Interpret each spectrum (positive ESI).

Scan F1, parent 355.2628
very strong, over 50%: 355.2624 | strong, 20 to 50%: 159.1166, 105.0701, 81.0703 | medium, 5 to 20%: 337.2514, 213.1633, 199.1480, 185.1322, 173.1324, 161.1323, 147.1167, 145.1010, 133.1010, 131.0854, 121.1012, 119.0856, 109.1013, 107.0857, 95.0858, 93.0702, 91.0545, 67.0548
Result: Assigned ions: 159.1166 C12H15+, 105.0701 C8H9+, 81.0703 C6H9+. The ion is C24H35O2+. Estimated probability 1.00. It comes off at 157 s.

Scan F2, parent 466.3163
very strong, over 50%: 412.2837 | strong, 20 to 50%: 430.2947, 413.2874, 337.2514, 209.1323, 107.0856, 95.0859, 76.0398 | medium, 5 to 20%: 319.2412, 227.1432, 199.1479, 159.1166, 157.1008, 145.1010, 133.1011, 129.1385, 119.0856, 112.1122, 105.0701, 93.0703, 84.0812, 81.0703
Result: Losses: H4O2 (two waters) to 430.2947. glycocholic acid, C26H43NO6, [M+H]+, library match (level 2). SMILES CC(CCC(O)=NCC(=O)O)C1CCC2C3C(O)CC4CC(O)CCC4(C)C3CC(O)C12C. Class: Lipids and lipid-like molecules > Steroids and steroid derivatives. It comes off at 157 s.

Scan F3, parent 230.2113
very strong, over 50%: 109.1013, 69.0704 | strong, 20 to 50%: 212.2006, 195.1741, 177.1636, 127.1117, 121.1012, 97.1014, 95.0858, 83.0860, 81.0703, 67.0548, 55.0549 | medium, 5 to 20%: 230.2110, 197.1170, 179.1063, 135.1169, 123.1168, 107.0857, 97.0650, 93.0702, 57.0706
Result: Assigned ions: 177.1636 C13H21+, 109.1013 C8H13+, 69.0704 C5H9+. The ion is C13H28NO2+. Class: Fatty Acyls. Estimated probability 0.99. It comes off at 157 s.

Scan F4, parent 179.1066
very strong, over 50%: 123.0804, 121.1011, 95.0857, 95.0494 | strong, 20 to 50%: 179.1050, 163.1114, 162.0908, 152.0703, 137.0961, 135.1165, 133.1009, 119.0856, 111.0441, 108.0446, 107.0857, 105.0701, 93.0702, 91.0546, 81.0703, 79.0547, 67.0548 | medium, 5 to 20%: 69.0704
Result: The ion is best explained as C11H15O2+. May be an in-source fragment of F3. It comes off at 158 s.

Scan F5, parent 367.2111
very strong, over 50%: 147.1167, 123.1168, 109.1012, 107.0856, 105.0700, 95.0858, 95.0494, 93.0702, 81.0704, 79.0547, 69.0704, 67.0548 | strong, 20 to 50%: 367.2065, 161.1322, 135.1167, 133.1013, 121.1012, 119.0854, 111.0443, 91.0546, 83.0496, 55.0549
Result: Level 4: C20H31O6+. It comes off at 159 s.

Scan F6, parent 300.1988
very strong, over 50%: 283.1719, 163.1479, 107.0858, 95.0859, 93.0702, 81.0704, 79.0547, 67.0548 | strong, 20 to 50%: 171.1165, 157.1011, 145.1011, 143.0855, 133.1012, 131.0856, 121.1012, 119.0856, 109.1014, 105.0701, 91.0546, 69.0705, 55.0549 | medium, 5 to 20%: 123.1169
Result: Peaks explained: 163.1479 C12H19+, 93.0702 C7H9+, 79.0547 C6H7+. The ion is C16H30NO2S+. Estimated probability 0.95. It comes off at 160 s.

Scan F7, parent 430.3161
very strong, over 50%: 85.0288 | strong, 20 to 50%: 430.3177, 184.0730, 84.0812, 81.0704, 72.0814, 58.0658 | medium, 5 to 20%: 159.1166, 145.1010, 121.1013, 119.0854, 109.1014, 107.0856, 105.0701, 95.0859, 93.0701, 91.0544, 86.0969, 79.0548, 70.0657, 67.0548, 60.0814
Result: Fragments: 85.0288 C4H5O2+, 81.0704 C6H9+, 72.0814 C4H10N+, 58.0658 C3H8N+. [M+H]+ of CAR 16:1;O2, C23H43NO6 (rule-based lipid annotation). It comes off at 160 s.

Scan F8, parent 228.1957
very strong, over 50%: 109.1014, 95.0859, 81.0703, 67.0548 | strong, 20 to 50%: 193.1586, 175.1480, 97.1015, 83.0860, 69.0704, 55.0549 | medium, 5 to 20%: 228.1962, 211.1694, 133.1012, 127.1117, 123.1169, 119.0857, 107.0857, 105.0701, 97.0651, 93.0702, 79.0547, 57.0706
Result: Fragment formulas: 175.1480 C13H19+, 109.1014 C8H13+, 95.0859 C7H11+, 83.0860 C6H11+, 81.0703 C6H9+, 67.0548 C5H7+. The ion is C13H26NO2+. Estimated probability 0.99. It comes off at 162 s.

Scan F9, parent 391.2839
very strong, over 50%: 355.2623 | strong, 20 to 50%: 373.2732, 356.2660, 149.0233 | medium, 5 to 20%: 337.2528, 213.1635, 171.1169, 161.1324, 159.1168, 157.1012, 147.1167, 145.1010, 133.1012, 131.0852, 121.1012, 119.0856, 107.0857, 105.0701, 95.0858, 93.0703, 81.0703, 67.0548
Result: Assigned ions: 373.2732 C24H37O3+, 355.2623 C24H35O2+, 149.0233 C8H5O3+. The ion is C24H39O4+. Class: Steroids and steroid derivatives. Estimated probability 1.00. It comes off at 162 s.
Structure candidates for C24H38O4 [M+H]+, most likely first: 11% CC(CCC(=O)O)C1CCC2C3CC(=O)C4CC(O)CCC4(C)C3CCC12C; 6% 3beta-Hydroxy-11-oxo-5beta-cholan-24-oic Acid, CC(CCC(=O)O)C1CCC2C3CCC4CC(O)CCC4(C)C3C(=O)CC12C; 6% 3beta,7beta-Dihydroxychol-5-en-24-oic Acid, CC(CCC(=O)O)C1CCC2C3C(O)C=C4CC(O)CCC4(C)C3CCC12C; 5% 3alpha,12beta-Dihydroxy-5beta-chol-9(11)-en-24-oic Acid, CC(CCC(=O)O)C1CCC2C3CCC4CC(O)CCC4(C)C3=CC(O)C12C; 3% CC(CCC(=O)O)C1CCC2C3C4OC4C4CC(O)CCC4(C)C3CCC12C; 69% none of these

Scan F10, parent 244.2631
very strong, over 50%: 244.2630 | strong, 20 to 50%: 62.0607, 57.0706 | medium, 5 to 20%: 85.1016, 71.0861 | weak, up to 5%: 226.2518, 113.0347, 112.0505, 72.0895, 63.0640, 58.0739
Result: Assigned ions: 85.1016 C6H13+, 71.0861 C5H11+, 62.0607 C2H8NO+, 57.0706 C4H9+. Ion C15H34NO+, likely [M+H]+ of C15H33NO; structure open. Estimated probability 0.99. It comes off at 163 s.
Structure candidates for C15H33NO [M+H]+, most likely first: 16% 2-(tridecan-2-ylamino)ethanol, CCCCCCCCCCCC(C)NCCO; 84% none of these

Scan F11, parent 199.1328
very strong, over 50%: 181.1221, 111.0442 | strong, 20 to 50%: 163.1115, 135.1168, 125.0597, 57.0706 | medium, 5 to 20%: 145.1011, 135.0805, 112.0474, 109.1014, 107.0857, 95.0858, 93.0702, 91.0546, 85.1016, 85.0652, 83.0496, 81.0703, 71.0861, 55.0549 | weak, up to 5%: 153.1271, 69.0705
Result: Peaks explained: 181.1221 C11H17O2+, 163.1115 C11H15O+, 135.1168 C10H15+, 125.0597 C7H9O2+, 111.0442 C6H7O2+, 57.0706 C4H9+. The ion is C11H19O3+. Estimated probability 1.00. It comes off at 164 s.

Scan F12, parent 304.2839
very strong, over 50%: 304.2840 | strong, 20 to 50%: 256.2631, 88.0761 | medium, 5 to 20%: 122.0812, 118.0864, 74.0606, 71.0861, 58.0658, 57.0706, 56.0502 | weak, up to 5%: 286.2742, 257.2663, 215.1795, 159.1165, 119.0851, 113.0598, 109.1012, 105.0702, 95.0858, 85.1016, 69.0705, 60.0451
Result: Fragment formulas: 256.2631 C16H34NO+, 88.0761 C4H10NO+. The ion is C17H38NO3+. Estimated probability 0.91. It comes off at 164 s.

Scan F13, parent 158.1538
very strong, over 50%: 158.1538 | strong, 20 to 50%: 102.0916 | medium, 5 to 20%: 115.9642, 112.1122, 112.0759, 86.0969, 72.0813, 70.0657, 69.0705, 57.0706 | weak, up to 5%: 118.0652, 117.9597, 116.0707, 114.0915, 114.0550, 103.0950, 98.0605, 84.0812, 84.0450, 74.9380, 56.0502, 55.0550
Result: Fragment formulas: 112.1122 C7H14N+, 102.0916 C5H12NO+, 72.0813 C4H10N+, 57.0706 C4H9+. Ion C9H20NO+, likely [M+H]+ of C9H19NO; structure open. Estimated probability 0.95. It comes off at 164 s.
Structure candidates for C9H19NO [M+H]+, most likely first: 12% N,N-dibutylformamide, CCCCN(C=O)CCCC; 4% N-(2-methylpropyl)pentanamide, CCCCC(=O)NCC(C)C; 84% none of these

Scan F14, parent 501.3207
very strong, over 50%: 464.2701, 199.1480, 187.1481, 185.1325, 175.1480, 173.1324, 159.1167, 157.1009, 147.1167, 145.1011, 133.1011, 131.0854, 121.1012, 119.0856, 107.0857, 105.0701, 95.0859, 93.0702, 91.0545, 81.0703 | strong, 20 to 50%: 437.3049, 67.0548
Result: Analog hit: 9-acetyl-17-hydroxy-10,14-dimethyl-20-oxahexacyclo[11.9.0.0<2,10>.0<4,9>.0<14, 19>.0<19,21>]docosane | CC(=O)C12CCCCC1CC1C3CC4OC45CC(O)CCC5(C)C3CCC12C | [M+H-H2O]+ | delta +132.0423 | +C5H8O4. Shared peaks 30, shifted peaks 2. Ion formula C30H45O6+. The formula is firmer than the structure. It comes off at 165 s.

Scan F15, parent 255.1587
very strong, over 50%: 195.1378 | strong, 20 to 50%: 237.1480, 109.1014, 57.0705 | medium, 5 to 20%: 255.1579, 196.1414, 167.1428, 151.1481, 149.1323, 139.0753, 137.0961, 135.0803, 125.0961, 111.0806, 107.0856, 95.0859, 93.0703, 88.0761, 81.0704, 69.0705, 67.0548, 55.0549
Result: Fragments: 237.1480 C14H21O3+, 195.1378 C12H19O2+, 135.0803 C9H11O+, 109.1014 C8H13+, 95.0859 C7H11+, 57.0705 C4H9+. The ion is C14H23O4+. Estimated probability 1.00. It comes off at 165 s.

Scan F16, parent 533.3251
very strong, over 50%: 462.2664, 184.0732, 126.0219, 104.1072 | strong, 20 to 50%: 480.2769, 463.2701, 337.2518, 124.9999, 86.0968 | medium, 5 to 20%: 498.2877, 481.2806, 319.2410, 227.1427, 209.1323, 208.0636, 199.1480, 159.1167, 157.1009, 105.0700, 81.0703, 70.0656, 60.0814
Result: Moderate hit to Taurocholic acid, CC(CCC(=O)NCCS(=O)(=O)O)C1CCC2C3C(O)CC4CC(O)CCC4(C)C3CC(O)C12C; C26H45NO7S as [M+NH4]+. The formula is firmer than the structure. It comes off at 165 s.

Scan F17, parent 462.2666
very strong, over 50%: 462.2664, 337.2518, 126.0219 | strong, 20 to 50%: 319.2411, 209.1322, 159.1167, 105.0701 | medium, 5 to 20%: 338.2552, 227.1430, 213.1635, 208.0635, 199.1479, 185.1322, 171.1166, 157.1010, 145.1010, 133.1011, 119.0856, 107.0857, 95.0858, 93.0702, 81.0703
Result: Fragments: 337.2518 C24H33O+, 319.2411 C24H31+, 209.1322 C16H17+, 126.0219 C2H8NO3S+. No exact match. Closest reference: Taurocholic acid, CC(CCC(=O)NCCS(=O)(=O)O)C1CCC2C3C(O)CC4CC(O)CCC4(C)C3CC(O)C12C ([M+H-2H2O]+ 480.2778), shifted by -18.0106 (-H2O). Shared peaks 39, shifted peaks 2. Ion formula C26H40NO4S+. The link is tentative. May be an in-source fragment of F16. It comes off at 166 s.

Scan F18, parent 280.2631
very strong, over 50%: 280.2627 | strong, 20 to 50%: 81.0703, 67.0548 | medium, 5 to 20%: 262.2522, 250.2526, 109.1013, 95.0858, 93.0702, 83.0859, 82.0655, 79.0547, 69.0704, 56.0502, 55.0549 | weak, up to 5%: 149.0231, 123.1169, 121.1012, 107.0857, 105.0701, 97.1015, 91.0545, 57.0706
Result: Main product ions: 81.0703 C6H9+, 67.0548 C5H7+. The ion is C18H34NO+. Estimated probability 0.99. It comes off at 166 s.

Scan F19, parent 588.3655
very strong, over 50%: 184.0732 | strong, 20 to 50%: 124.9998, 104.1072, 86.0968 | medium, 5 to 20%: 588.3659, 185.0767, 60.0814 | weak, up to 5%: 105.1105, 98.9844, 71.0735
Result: Fragment formulas: 184.0732 C5H15NO4P+, 124.9998 C2H6O4P+, 104.1072 C5H14NO+, 86.0968 C5H12N+. Lipid PC 22:3 (C30H54NO8P, [M+H]+); chains and positions are not fixed. Estimated probability 0.95. It comes off at 166 s.

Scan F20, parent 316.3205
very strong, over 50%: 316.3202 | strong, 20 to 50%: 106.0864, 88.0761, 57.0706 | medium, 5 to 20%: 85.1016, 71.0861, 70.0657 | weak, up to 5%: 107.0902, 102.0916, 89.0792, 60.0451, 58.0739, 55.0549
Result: Fragment formulas: 71.0861 C5H11+, 57.0706 C4H9+. The ion is C19H42NO2+. Estimated probability 1.00. It comes off at 168 s.

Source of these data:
Sample origin: Mus musculus
MS platform: Q Exactive Plus
Sample metadata: method: C8 column, positive mode, Q Exactive Plus; health: acute Chagas disease; strain: C3H/HeJ; material: liver; time: 17 days after infection; treatment: infected, benznidazole
Data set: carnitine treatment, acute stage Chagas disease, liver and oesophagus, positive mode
Keywords: Chagas disease, treatment, carnitine, benznidazole, liver, oesophagus
